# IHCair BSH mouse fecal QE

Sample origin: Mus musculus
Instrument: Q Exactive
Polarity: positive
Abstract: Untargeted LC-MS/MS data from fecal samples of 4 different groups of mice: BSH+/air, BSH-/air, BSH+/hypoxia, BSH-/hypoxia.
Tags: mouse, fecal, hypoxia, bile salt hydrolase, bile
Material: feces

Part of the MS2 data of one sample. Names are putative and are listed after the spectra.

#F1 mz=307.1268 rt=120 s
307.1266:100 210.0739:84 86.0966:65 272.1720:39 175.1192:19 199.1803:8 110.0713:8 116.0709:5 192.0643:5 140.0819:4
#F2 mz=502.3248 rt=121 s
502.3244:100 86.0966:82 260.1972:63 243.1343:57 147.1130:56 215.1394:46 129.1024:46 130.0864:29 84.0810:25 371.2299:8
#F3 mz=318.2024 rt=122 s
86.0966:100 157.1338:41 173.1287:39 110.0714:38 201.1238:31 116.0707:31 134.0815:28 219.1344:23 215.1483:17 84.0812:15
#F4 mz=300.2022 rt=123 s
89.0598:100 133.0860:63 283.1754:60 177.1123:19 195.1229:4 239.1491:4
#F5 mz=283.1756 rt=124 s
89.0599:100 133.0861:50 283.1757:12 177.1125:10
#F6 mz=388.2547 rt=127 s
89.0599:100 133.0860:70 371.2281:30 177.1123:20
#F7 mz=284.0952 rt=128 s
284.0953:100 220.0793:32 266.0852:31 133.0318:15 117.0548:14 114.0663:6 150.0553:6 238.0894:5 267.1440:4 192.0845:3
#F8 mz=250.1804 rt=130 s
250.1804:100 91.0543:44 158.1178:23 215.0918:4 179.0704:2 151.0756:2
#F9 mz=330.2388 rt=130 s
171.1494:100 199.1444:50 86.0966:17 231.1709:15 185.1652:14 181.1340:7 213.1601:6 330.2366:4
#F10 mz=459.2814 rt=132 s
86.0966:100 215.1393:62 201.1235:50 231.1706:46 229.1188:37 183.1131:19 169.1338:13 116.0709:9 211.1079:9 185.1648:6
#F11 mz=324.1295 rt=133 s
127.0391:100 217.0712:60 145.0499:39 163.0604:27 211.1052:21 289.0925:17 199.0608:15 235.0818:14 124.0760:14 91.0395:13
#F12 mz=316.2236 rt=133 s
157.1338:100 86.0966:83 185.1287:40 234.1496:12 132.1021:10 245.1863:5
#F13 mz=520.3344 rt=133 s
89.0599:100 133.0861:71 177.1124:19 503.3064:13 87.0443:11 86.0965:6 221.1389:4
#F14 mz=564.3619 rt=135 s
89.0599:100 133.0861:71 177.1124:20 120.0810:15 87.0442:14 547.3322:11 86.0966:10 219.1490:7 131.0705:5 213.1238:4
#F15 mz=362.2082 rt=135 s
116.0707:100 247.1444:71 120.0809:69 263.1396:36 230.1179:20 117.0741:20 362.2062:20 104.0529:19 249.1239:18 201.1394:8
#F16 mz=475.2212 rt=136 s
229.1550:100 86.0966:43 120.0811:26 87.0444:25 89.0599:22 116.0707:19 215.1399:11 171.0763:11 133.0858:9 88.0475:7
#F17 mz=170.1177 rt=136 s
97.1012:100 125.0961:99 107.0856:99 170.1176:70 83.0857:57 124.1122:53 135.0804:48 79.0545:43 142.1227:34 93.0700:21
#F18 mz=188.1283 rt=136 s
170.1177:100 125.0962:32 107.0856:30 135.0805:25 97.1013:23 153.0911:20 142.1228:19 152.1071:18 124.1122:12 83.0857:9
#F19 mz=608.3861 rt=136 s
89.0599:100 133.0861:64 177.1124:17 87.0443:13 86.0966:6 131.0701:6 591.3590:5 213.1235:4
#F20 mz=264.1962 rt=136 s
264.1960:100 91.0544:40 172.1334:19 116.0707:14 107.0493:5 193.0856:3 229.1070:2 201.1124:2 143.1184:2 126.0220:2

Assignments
F1 (307.1268): C13H20N2NaO5+; most likely C13H20N2O5 as [M+Na]+. No structure assigned. Estimated probability 0.91.
Structure candidates for C13H20N2O5 [M+Na]+, most likely first: CC(O)C(=O)N1CCCC1C(=O)N1CCCC1C(=O)O (in silico): 0.08; O=C(O)C1CCCN1C(=O)C1CCCN1C(=O)CCO (in silico): 0.05; other: 0.87
Peak assignments: m/z 307.1266 precursor; m/z 210.0739 C8H13NNaO4+ (C5H7NO lost); m/z 192.0643 C8H11NNaO3+; m/z 116.0709 C5H10NO2+; m/z 86.0966 C5H12N+
F2 (502.3248): C23H44N5O7+; most likely C23H43N5O7 as [M+H]+. No structure assigned. Likely class: Polypeptides. Estimated probability 0.99.
Peak assignments: m/z 502.3244 precursor; m/z 371.2299 C17H31N4O5+; m/z 260.1972 C12H26N3O3+; m/z 243.1343 C11H19N2O4+; m/z 215.1394 C10H19N2O3+; m/z 147.1130 C6H15N2O2+; m/z 130.0864 C6H12NO2+; m/z 129.1024 C6H13N2O+; m/z 86.0966 C5H12N+; m/z 84.0810 C5H10N+
F3 (318.2024): Tentative composition C14H28N3O5+. Estimated probability 0.56.
Structure candidates for C14H27N3O5 [M+H]+, most likely first: Ser-Ile-Val, CCC(C)C(NC(=O)C(N)CO)C(=O)NC(C(=O)O)C(C)C: 0.15; Ser-Leu-Val, CC(C)CC(NC(=O)C(N)CO)C(=O)NC(C(=O)O)C(C)C: 0.08; Leu-Ser-Val, CC(C)CC(N)C(=O)NC(CO)C(=O)NC(C(=O)O)C(C)C: 0.06; other: 0.71
Peak assignments: m/z 219.1344 C9H19N2O4+ (C5H9NO lost); m/z 201.1238 C9H17N2O3+; m/z 173.1287 C8H17N2O2+; m/z 157.1338 C8H17N2O+; m/z 134.0815 C5H12NO3+; m/z 116.0707 C5H10NO2+; m/z 110.0714 C5H8N3+; m/z 86.0966 C5H12N+; m/z 84.0812 C5H10N+
F4 (300.2022): C12H26O7, seen as [M+NH4]+; assigned to Hexaethylene glycol, OCCOCCOCCOCCOCCOCCO. Likely class: Organooxygen compounds. Estimated probability 0.95.
Structure candidates for C12H26O7 [M+NH4]+, most likely first: Hexaethylene glycol, OCCOCCOCCOCCOCCOCCO: 0.95; other: 0.05
Peak assignments: m/z 283.1754 C12H27O7+ (NH3 lost); m/z 239.1491 C10H23O6+ (C2H7NO lost); m/z 195.1229 C8H19O5+; m/z 133.0860 C6H13O3+; m/z 89.0598 C4H9O2+
F5 (283.1756): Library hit: Hexaethylene glycol; C12H26O7; [M+H]+; OCCOCCOCCOCCOCCOCCO. Class: Organic oxygen compounds / Organooxygen compounds. Co-elutes with F4, which gives this ion as a fragment: possibly formed in the source.
Peak assignments: m/z 283.1757 precursor; m/z 177.1125 C8H17O4+; m/z 133.0861 C6H13O3+; m/z 89.0599 C4H9O2+
F6 (388.2547): C16H34O9, seen as [M+NH4]+; assigned to Octaethylene glycol, OCCOCCOCCOCCOCCOCCOCCOCCO. Likely class: Organooxygen compounds. Estimated probability 0.92.
Structure candidates for C16H34O9 [M+NH4]+, most likely first: Octaethylene glycol, OCCOCCOCCOCCOCCOCCOCCOCCO: 0.92; other: 0.08
Peak assignments: m/z 371.2281 C16H35O9+ (NH3 lost); m/z 177.1123 C8H17O4+; m/z 133.0860 C6H13O3+; m/z 89.0599 C4H9O2+
F7 (284.0952): Ion C13H18NO4S+; neutral C13H17NO4S, RDBE 6; structure open.
Peak assignments: m/z 284.0953 precursor; m/z 266.0852 C13H16NO3S+ (H2O lost); m/z 238.0894 C12H16NO2S+ (CH2O2 lost); m/z 220.0793 C12H14NOS+ (CH2O2 + H2O lost); m/z 192.0845 C11H14NS+ (C2H4O4 lost); m/z 150.0553 C8H8NO2+; m/z 133.0318 C5H9O2S+; m/z 117.0548 C5H9O3+
F8 (250.1804): C15H24NO2+; most likely C15H24NO2 as [M]+. No structure assigned.
Structure candidates, most likely first: C[N+](C)(CCCCCC(=O)O)Cc1ccccc1 as [M]+ (in silico): 0.21; 8-(benzylamino)octanoic acid, O=C(O)CCCCCCCNCc1ccccc1 as [M+H]+: 0.03; other: 0.76
Peak assignments: m/z 250.1804 precursor; m/z 158.1178 C8H16NO2+ (C7H8 lost); m/z 151.0756 C9H11O2+ (C6H13N lost); m/z 91.0543 C7H7+
F9 (330.2388): C16H32N3O4+; most likely C16H31N3O4 as [M+H]+. No structure assigned.
Structure candidates for C16H31N3O4 [M+H]+, most likely first: Val-Val-Ile, CCC(C)C(NC(=O)C(NC(=O)C(N)C(C)C)C(C)C)C(=O)O: 0.25; Val-Val-Leu, CC(C)CC(NC(=O)C(NC(=O)C(N)C(C)C)C(C)C)C(=O)O: 0.16; other: 0.59
Peak assignments: m/z 330.2366 precursor; m/z 231.1709 C11H23N2O3+ (C5H9NO lost); m/z 213.1601 C11H21N2O2+; m/z 199.1444 C10H19N2O2+; m/z 185.1652 C10H21N2O+; m/z 181.1340 C10H17N2O+; m/z 171.1494 C9H19N2O+; m/z 86.0966 C5H12N+
F10 (459.2814): C21H39N4O7+; most likely C21H38N4O7 as [M+H]+. No structure assigned. Likely class: Polypeptides.
Structure candidates for C21H38N4O7 [M+H]+, most likely first: CC(C)CC(NC(=O)C(NC(=O)C(N)CCC(=O)O)C(C)C)C(=O)NC(C(=O)O)C(C)C (in silico): 0.16; other: 0.84
Peak assignments: m/z 231.1706 C11H23N2O3+; m/z 229.1188 C10H17N2O4+; m/z 215.1393 C10H19N2O3+; m/z 211.1079 C10H15N2O3+; m/z 201.1235 C9H17N2O3+; m/z 185.1648 C10H21N2O+; m/z 183.1131 C9H15N2O2+; m/z 169.1338 C9H17N2O+; m/z 116.0709 C5H10NO2+; m/z 86.0966 C5H12N+
F11 (324.1295): Composition C12H22NO9+; not identified further.
Peak assignments: m/z 289.0925 C12H17O8+ (H2O + NH3 lost); m/z 235.0818 C9H15O7+ (C3H7NO2 lost); m/z 217.0712 C9H13O6+; m/z 199.0608 C9H11O5+; m/z 163.0604 C6H11O5+; m/z 145.0499 C6H9O4+; m/z 127.0391 C6H7O3+; m/z 91.0395 C3H7O3+
F12 (316.2236): C15H30N3O4+; most likely C15H29N3O4 as [M+H]+. No structure assigned.
Structure candidates for C15H29N3O4 [M+H]+, most likely first: Leu-Ala-Leu, CC(C)CC(N)C(=O)NC(C)C(=O)NC(CC(C)C)C(=O)O: 0.13; other: 0.87
Peak assignments: m/z 245.1863 C12H25N2O3+ (C3H5NO lost); m/z 234.1496 C14H20NO2+ (CH10N2O2 lost); m/z 185.1287 C9H17N2O2+; m/z 157.1338 C8H17N2O+; m/z 132.1021 C6H14NO2+; m/z 86.0966 C5H12N+
F13 (520.3344): Composition C22H50NO12+; not identified further. Likely class: Organooxygen compounds. Estimated probability 0.98.
Peak assignments: m/z 503.3064 C22H47O12+ (NH3 lost); m/z 221.1389 C10H21O5+; m/z 177.1124 C8H17O4+; m/z 133.0861 C6H13O3+; m/z 89.0599 C4H9O2+; m/z 87.0443 C4H7O2+
F14 (564.3619): Composition C24H54NO13+; not identified further. Likely class: Organooxygen compounds. Estimated probability 1.00.
Peak assignments: m/z 547.3322 C24H51O13+ (NH3 lost); m/z 177.1124 C8H17O4+; m/z 133.0861 C6H13O3+; m/z 131.0705 C6H11O3+; m/z 89.0599 C4H9O2+; m/z 87.0442 C4H7O2+
F15 (362.2082): C19H28N3O4+; most likely C19H27N3O4 as [M+H]+. No structure assigned. Likely class: Carboxylic acids and derivatives.
Peak assignments: m/z 362.2062 precursor; m/z 263.1396 C14H19N2O3+ (C5H9NO lost); m/z 249.1239 C13H17N2O3+; m/z 247.1444 C14H19N2O2+; m/z 230.1179 C14H16NO2+; m/z 201.1394 C13H17N2+; m/z 120.0809 C8H10N+; m/z 116.0707 C5H10NO2+
F16 (475.2212): C20H35N4O7S+; most likely C20H34N4O7S as [M+H]+. No structure assigned.
Structure candidates for C20H34N4O7S [M+H]+, most likely first: CCC(C)C(NC(=O)C1CCCN1C(=O)C(CCSC)NC(=O)C(N)CC(=O)O)C(=O)O (in silico): 0.09; CSCCC(NC(=O)C(N)CC(=O)O)C(=O)N1CCCC1C(=O)NC(CC(C)C)C(=O)O (in silico): 0.04; other: 0.87
Peak assignments: m/z 229.1550 C11H21N2O3+; m/z 215.1399 C10H19N2O3+; m/z 171.0763 C7H11N2O3+; m/z 133.0858 C6H13O3+; m/z 120.0811 C8H10N+; m/z 116.0707 C5H10NO2+; m/z 89.0599 C4H9O2+; m/z 87.0444 C4H7O2+; m/z 86.0966 C5H12N+
F17 (170.1177): Composition C9H16NO2+; not identified further. Estimated probability 1.00.
Peak assignments: m/z 170.1176 precursor; m/z 142.1227 C8H16NO+ (CO lost); m/z 135.0804 C9H11O+ (H2O + NH3 lost); m/z 125.0961 C8H13O+ (CH3NO lost); m/z 124.1122 C8H14N+ (CH2O2 lost); m/z 107.0856 C8H11+ (CH5NO2 lost); m/z 97.1012 C7H13+ (C2H3NO2 lost); m/z 93.0700 C7H9+ (C2H7NO2 lost); m/z 83.0857 C6H11+ (C3H5NO2 lost); m/z 79.0545 C6H7+ (C3H9NO2 lost)
F18 (188.1283): C9H18NO3+; most likely C9H17NO3 as [M+H]+. No structure assigned. Likely class: Fatty Acyls. Estimated probability 0.98.
Structure candidates for C9H17NO3 [M+H]+, most likely first: 9-amino-9-oxononanoic acid, NC(=O)CCCCCCCC(=O)O: 0.33; 8-amino-7-oxononanoic acid, CC(N)C(=O)CCCCCC(=O)O: 0.07; 8-amino-2-methyl-8-oxooctanoic acid, CC(CCCCCC(N)=O)C(=O)O: 0.05; other: 0.55
Peak assignments: m/z 170.1177 C9H16NO2+ (H2O lost); m/z 153.0911 C9H13O2+ (H2O + NH3 lost); m/z 152.1071 C9H14NO+ (2 H2O lost); m/z 142.1228 C8H16NO+ (CH2O2 lost); m/z 135.0805 C9H11O+ (2 H2O + NH3 lost); m/z 125.0962 C8H13O+ (CH5NO2 lost); m/z 124.1122 C8H14N+ (CH2O2 + H2O lost); m/z 107.0856 C8H11+ (CH7NO3 lost); m/z 97.1013 C7H13+ (C2H5NO3 lost); m/z 83.0857 C6H11+
F19 (608.3861): Composition C26H58NO14+; not identified further. Likely class: Organooxygen compounds. Estimated probability 0.99.
Peak assignments: m/z 591.3590 C26H55O14+ (NH3 lost); m/z 177.1124 C8H17O4+; m/z 133.0861 C6H13O3+; m/z 131.0701 C6H11O3+; m/z 89.0599 C4H9O2+; m/z 87.0443 C4H7O2+
F20 (264.1962): Composition C16H26NO2+; not identified further.
Structure candidates for C16H26NO2 [M]+, most likely first: CCCCOC(=O)CC[N+](C)(C)Cc1ccccc1 (in silico): 0.14; CCCCOC(=O)C(C)[N+](C)(C)Cc1ccccc1 (in silico): 0.04; other: 0.82
Peak assignments: m/z 264.1960 precursor; m/z 172.1334 C9H18NO2+ (C7H8 lost); m/z 116.0707 C5H10NO2+; m/z 107.0493 C7H7O+; m/z 91.0544 C7H7+
